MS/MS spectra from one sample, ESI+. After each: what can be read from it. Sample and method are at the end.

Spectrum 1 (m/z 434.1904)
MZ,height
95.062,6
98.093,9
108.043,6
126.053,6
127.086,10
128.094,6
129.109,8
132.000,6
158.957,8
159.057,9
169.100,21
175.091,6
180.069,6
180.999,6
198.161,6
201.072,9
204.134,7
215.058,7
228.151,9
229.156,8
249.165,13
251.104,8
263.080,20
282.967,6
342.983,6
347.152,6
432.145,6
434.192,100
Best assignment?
Unknown. Elutes at 78 s.

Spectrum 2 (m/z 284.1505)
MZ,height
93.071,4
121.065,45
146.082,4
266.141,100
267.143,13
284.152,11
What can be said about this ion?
Likely formula C14H21NO5 ([M+H]+, ion C14H22NO5+). Confidence 0.91. Elutes at 98 s.
Assigned peaks: 121.065 = C8H9O+ (C6H13NO4 lost); 146.082 = C6H12NO3+ (C8H10O2 lost); 266.141 = C14H20NO4+ (H2O lost); 284.152 = C14H22NO5+ (precursor)

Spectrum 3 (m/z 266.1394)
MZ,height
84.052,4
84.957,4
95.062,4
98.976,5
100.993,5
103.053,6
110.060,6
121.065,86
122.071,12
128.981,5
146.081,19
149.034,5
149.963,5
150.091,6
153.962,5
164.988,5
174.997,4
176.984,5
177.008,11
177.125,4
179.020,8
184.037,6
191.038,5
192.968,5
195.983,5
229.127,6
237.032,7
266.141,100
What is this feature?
Composition C14H20NO4+; not identified further. Confidence 0.92. Elutes at 104 s.
Assigned peaks: 110.060 = C6H8NO+ (C8H12O3 lost); 121.065 = C8H9O+ (C6H11NO3 lost); 146.081 = C6H12NO3+ (C8H8O lost); 150.091 = C9H12NO+ (C5H8O3 lost); 266.141 = C14H20NO4+ (precursor)

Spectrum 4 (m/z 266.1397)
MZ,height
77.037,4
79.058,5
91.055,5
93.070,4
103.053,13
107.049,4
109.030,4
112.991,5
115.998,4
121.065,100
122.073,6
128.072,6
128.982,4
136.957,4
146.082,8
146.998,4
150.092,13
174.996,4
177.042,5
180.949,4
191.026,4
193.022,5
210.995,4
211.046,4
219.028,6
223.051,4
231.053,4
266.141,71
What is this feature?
Composition C14H20NO4+; not identified further. Confidence 0.98. Elutes at 127 s.
Assigned peaks: 91.055 = C7H7+ (C7H13NO4 lost); 107.049 = C7H7O+ (C7H13NO3 lost); 121.065 = C8H9O+ (C6H11NO3 lost); 128.072 = C6H10NO2+ (C8H10O2 lost); 146.082 = C6H12NO3+ (C8H8O lost); 150.092 = C9H12NO+ (C5H8O3 lost); 266.141 = C14H20NO4+ (precursor)

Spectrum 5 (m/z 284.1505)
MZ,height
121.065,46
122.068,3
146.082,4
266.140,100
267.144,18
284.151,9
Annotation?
Likely formula C14H21NO5 ([M+H]+, ion C14H22NO5+). Confidence 0.91. Elutes at 131 s.
Assigned peaks: 121.065 = C8H9O+ (C6H13NO4 lost); 266.140 = C14H20NO4+ (H2O lost); 284.151 = C14H22NO5+ (precursor)

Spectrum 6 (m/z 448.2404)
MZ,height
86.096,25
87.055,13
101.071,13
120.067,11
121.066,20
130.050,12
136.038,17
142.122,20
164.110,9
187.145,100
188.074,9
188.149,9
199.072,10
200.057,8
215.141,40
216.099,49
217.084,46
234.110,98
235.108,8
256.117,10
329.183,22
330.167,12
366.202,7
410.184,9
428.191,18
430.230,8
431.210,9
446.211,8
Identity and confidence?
Likely formula C18H33N5O8 ([M+H]+, ion C18H34N5O8+). Class: Polypeptides. Confidence 0.93. Elutes at 150 s.
Assigned peaks: 86.096 = C5H12N+; 87.055 = C3H7N2O+; 101.071 = C4H9N2O+; 121.066 = C8H9O+; 130.050 = C5H8NO3+; 187.145 = C9H19N2O2+; 199.072 = C8H11N2O4+; 200.057 = C9H6N5O+; 215.141 = C10H19N2O3+; 216.099 = C8H14N3O4+; 217.084 = C11H11N3O2+•; 234.110 = C8H16N3O5+; 235.108 = C12H15N2O3+; 329.183 = C14H25N4O5+ (C4H9NO3 lost); 330.167 = C14H24N3O6+ (C4H10N2O2 lost); 430.230 = C18H32N5O7+ (H2O lost)
Ranked candidates for C18H33N5O8 [M+H]+: CCC(C)C(NC(=O)C(N)C(C)O)C(=O)NC(CC(N)=O)C(=O)NC(C(=O)O)C(C)O (in silico) (7%); CC(C)CC(NC(=O)C(N)C(C)O)C(=O)NC(CC(N)=O)C(=O)NC(C(=O)O)C(C)O (in silico) (4%); other (89%)

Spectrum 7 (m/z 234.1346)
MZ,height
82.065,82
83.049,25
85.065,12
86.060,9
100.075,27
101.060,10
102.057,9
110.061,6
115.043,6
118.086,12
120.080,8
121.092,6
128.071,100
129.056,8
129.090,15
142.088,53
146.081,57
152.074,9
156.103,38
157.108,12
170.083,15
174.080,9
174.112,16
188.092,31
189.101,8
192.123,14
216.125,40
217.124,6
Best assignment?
Likely formula C10H19NO5 ([M+H]+, ion C10H20NO5+). Class: Carboxylic acids and derivatives. Confidence 0.98. Elutes at 151 s.
Assigned peaks: 82.065 = C5H8N+ (C5H12O5 lost); 83.049 = C5H7O+ (C5H13NO4 lost); 85.065 = C5H9O+ (C5H11NO4 lost); 86.060 = C4H8NO+ (C6H12O4 lost); 100.075 = C5H10NO+ (C5H10O4 lost); 101.060 = C5H9O2+ (C5H11NO3 lost); 110.061 = C6H8NO+ (C4H12O4 lost); 118.086 = C5H12NO2+ (C5H8O3 lost); 120.080 = C8H10N+ (C2H10O5 lost); 128.071 = C6H10NO2+ (C4H10O3 lost); 129.090 = C7H13O2+ (C3H7NO3 lost); 142.088 = C7H12NO2+ (C3H8O3 lost); 146.081 = C6H12NO3+ (C4H8O2 lost); 156.103 = C8H14NO2+ (C2H6O3 lost); 188.092 = C8H14NO4+ (C2H6O lost); 192.123 = C8H18NO4+ (C2H2O lost); 216.125 = C10H18NO4+ (H2O lost)

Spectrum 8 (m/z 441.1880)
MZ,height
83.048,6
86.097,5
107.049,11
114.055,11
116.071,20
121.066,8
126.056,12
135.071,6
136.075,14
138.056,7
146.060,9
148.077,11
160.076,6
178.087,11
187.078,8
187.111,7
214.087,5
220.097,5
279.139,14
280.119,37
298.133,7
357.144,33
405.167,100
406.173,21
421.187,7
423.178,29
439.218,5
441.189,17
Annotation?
Likely formula C20H28N2O9 ([M+H]+, ion C20H29N2O9+). Class: Carboxylic acids and derivatives. Confidence 0.91. Elutes at 155 s.
Assigned peaks: 86.097 = C5H12N+; 107.049 = C7H7O+; 114.055 = C5H8NO2+; 116.071 = C5H10NO2+; 121.066 = C8H9O+; 126.056 = C6H8NO2+; 138.056 = C7H8NO2+; 146.060 = C9H8NO+; 148.077 = C9H10NO+; 160.076 = C10H10NO+; 178.087 = C10H12NO2+; 187.111 = C13H15O+; 214.087 = C13H12NO2+; 220.097 = C12H14NO3+; 279.139 = C19H19O2+ (CH10N2O7 lost); 280.119 = C14H18NO5+ (C6H11NO4 lost); 357.144 = C19H21N2O5+ (CH8O4 lost); 405.167 = C20H25N2O7+ (2 H2O lost); 423.178 = C20H27N2O8+ (H2O lost); 441.189 = C20H29N2O9+ (precursor)
Ranked candidates for C20H28N2O9 [M+H]+: O=C(CNC(Cc1ccc(O)cc1)C(=O)N1CCCC1C(=O)O)C(O)C(O)C(O)CO (in silico) (7%); O=C(O)C1CCCN1C(=O)C(Cc1ccc(O)cc1)NCC1(O)OC(CO)C(O)C1O (in silico) (6%); other (87%)

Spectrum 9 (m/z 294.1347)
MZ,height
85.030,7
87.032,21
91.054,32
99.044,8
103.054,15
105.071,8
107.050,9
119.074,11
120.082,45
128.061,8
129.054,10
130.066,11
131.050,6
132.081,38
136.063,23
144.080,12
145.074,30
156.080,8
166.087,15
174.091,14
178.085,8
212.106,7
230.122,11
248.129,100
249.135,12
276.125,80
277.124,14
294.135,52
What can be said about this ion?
Composition C15H20NO5+; not identified further. Confidence 0.99. Elutes at 157 s.
Assigned peaks: 99.044 = C5H7O2+ (C10H13NO3 lost); 103.054 = C8H7+ (C7H13NO5 lost); 105.071 = C8H9+ (C7H11NO5 lost); 107.050 = C7H7O+ (C8H13NO4 lost); 119.074 = C8H9N+•; 120.082 = C8H10N+ (C7H10O5 lost); 130.066 = C9H8N+ (C6H12O5 lost); 131.050 = C9H7O+ (C6H13NO4 lost); 132.081 = C9H10N+ (C6H10O5 lost); 144.080 = C10H10N+ (C5H10O5 lost); 166.087 = C9H12NO2+ (C6H8O3 lost); 174.091 = C11H12NO+ (C4H8O4 lost); 248.129 = C14H18NO3+ (CH2O2 lost); 276.125 = C15H18NO4+ (H2O lost); 294.135 = C15H20NO5+ (precursor)

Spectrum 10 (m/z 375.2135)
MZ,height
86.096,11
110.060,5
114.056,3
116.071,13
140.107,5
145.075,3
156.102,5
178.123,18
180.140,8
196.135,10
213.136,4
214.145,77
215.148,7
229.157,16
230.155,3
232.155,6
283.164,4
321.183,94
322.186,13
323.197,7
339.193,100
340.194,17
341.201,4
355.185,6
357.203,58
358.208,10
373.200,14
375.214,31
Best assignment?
Composition C17H31N2O7+; not identified further. May be an in-source fragment. Confidence 0.96. Elutes at 160 s.
Assigned peaks: 86.096 = C5H12N+; 110.060 = C6H8NO+; 116.071 = C5H10NO2+; 140.107 = C8H14NO+; 156.102 = C8H14NO2+; 178.123 = C11H16NO+ (C6H15NO6 lost); 196.135 = C11H18NO2+ (C6H13NO5 lost); 214.145 = C11H20NO3+ (C6H11NO4 lost); 232.155 = C11H22NO4+ (C6H9NO3 lost); 321.183 = C17H25N2O4+ (3 H2O lost); 339.193 = C17H27N2O5+ (2 H2O lost); 357.203 = C17H29N2O6+ (H2O lost); 375.214 = C17H31N2O7+ (precursor)

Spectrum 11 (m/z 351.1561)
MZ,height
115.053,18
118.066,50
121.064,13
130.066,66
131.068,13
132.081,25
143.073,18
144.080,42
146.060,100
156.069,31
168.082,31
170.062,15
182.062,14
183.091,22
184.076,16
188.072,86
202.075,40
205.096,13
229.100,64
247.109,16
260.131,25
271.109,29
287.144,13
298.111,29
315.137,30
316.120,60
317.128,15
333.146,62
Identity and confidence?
Likely formula C17H22N2O6 ([M+H]+, ion C17H23N2O6+). Confidence 0.98. Elutes at 162 s.
Assigned peaks: 118.066 = C8H8N+; 130.066 = C9H8N+; 132.081 = C9H10N+; 143.073 = C10H9N+•; 146.060 = C9H8NO+; 156.069 = C10H8N2+•; 168.082 = C12H10N+ (C5H13NO6 lost); 182.062 = C12H8NO+ (C5H15NO5 lost); 184.076 = C12H10NO+ (C5H13NO5 lost); 188.072 = C11H10NO2+ (C6H13NO4 lost); 202.075 = C11H10N2O2+•; 247.109 = C13H15N2O3+ (C4H8O3 lost); 271.109 = C15H15N2O3+ (C2H8O3 lost); 315.137 = C17H19N2O4+ (2 H2O lost); 316.120 = C17H18NO5+ (H2O + NH3 lost); 317.128 = C17H19NO5+•; 333.146 = C17H21N2O5+ (H2O lost)

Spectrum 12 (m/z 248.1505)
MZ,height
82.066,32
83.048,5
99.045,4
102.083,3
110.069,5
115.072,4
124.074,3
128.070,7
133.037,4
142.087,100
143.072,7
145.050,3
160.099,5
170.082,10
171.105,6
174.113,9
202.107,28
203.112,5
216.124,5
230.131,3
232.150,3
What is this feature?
Likely formula C11H21NO5 ([M+H]+, ion C11H22NO5+). Confidence 0.93. Elutes at 164 s.
Assigned peaks: 82.066 = C5H8N+ (C6H14O5 lost); 142.087 = C7H12NO2+ (C4H10O3 lost); 170.082 = C8H12NO3+ (C3H10O2 lost); 174.113 = C8H16NO3+ (C3H6O2 lost); 202.107 = C9H16NO4+ (C2H6O lost); 216.124 = C10H18NO4+ (CH4O lost)

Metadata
Source: Homo sapiens
Mass spectrometer: maXis
This injection: recent antibiotic use: <6 months; clinical group: rotavirus vaccine non-responder; material: stool; extract: ethanol extraction
Study: CMI - UVA Fecal Metabolomics 10.11.2018
Repository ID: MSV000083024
